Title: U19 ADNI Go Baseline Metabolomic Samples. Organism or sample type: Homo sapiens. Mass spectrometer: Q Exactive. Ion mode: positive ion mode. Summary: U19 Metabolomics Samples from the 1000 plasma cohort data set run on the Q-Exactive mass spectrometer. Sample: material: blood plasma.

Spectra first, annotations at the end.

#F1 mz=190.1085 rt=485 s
67.0297	80	C3H3N2+
80.0500	12	C5H6N+
107.0606	16	C6H7N2+ loss of C3H5N3
108.0558	13	C5H6N3+ loss of C4H6N2
109.0763	9	C6H9N2+ loss of C3H3N3
110.0715	10	C5H8N3+ loss of C4H4N2
122.0713	9	C6H8N3+ loss of C3H4N2
124.0869	12	C6H10N3+ loss of C3H2N2
148.0868	23	C8H10N3+ loss of CH2N2
149.0820	100	C7H9N4+ loss of C2H3N
150.0900	9
150.1024	9	C8H12N3+ loss of CN2
151.0978	9	C7H11N4+ loss of C2HN
190.1086	23	C9H12N5+ precursor
#F2 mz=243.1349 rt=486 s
81.0452	10	C4H5N2+
110.0715	9	C5H8N3+
120.0557	9	C6H6N3+
134.0711	10	C7H8N3+
136.0867	12	C7H10N3+
161.0820	84	C8H9N4+ loss of C4H6N2
162.0661	10
163.0977	12	C8H11N4+ loss of C4H4N2
175.0975	11	C9H11N4+ loss of C3H4N2
178.9598	10
179.0925	20
202.1085	100	C10H12N5+ loss of C2H3N
220.1191	45
243.1346	29	C12H15N6+ precursor
#F3 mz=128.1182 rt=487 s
59.0611	13	C2H7N2+ loss of C4H7N
60.0451	8
70.0657	24	C4H8N+ loss of C2H6N2
83.0609	6	C4H7N2+ loss of C2H7N
84.0813	3
85.0765	8	C4H9N2+ loss of C2H5N
111.0919	100	C6H11N2+ loss of NH3
112.0952	7
128.1182	13	C6H14N3+ precursor
#F4 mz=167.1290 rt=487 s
59.0611	6	C2H7N2+
85.0765	3
97.0764	3
109.0763	9	C6H9N2+ loss of C2H6N2
110.0715	3
111.0919	6	C6H11N2+ loss of C2H4N2
112.0871	3
122.0714	4	C6H8N3+ loss of C2H7N
124.0870	6	C6H10N3+ loss of C2H5N
125.0822	100	C5H9N4+ loss of C3H6
126.0855	9
126.1026	5	C6H12N3+ loss of C2H3N
150.1024	14	C8H12N3+ loss of NH3
167.1290	13	C8H15N4+ precursor
#F5 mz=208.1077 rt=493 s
73.0654	16	C4H9O+
107.0605	12	C6H7N2+
117.9597	19
124.0870	33	C6H10N3+ loss of C4H4O2
125.0709	10	C6H9N2O+ loss of C4H5NO
149.0708	47	C8H9N2O+ loss of C2H5NO
150.0661	50	C7H8N3O+ loss of C3H6O
163.0975	11
165.0771	11
165.1133	20
166.0973	100	C8H12N3O+ loss of C2H2O
167.0812	18	C8H11N2O2+ loss of C2H3N
190.0972	14	C10H12N3O+ loss of H2O
208.1078	58	C10H14N3O2+ precursor
#F6 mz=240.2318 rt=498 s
55.0550	14	C4H7+
57.0706	9	C4H9+
60.0451	24	C2H6NO+
69.0705	42	C5H9+
83.0860	25	C6H11+
85.1016	8	C6H13+
97.1015	25	C7H13+
111.1170	22	C8H15+
125.1325	8	C9H17+
131.9742	21
159.9689	30
177.9795	14
198.2214	46	C13H28N+ loss of C2H2O
240.2318	100	C15H30NO+ precursor

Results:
F1 (190.1085): Ion formula C9H12N5+; adduct and structure open.
F2 (243.1349): Ion formula C12H15N6+; adduct and structure open. This ion alone may not settle the call.
F3 (128.1182): Ion formula C6H14N3+; adduct and structure open.
Ranked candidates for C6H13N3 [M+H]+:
- 2-(2-methyl-4,5-dihydroimidazol-1-yl)ethanamine, CC1=NCCN1CCN (0.10)
- something else (0.90)
F4 (167.1290): Ion formula C8H15N4+; adduct and structure open.
F5 (208.1077): Ion formula C10H14N3O2+; adduct and structure open.
F6 (240.2318): Ion formula C15H30NO+; adduct and structure open.
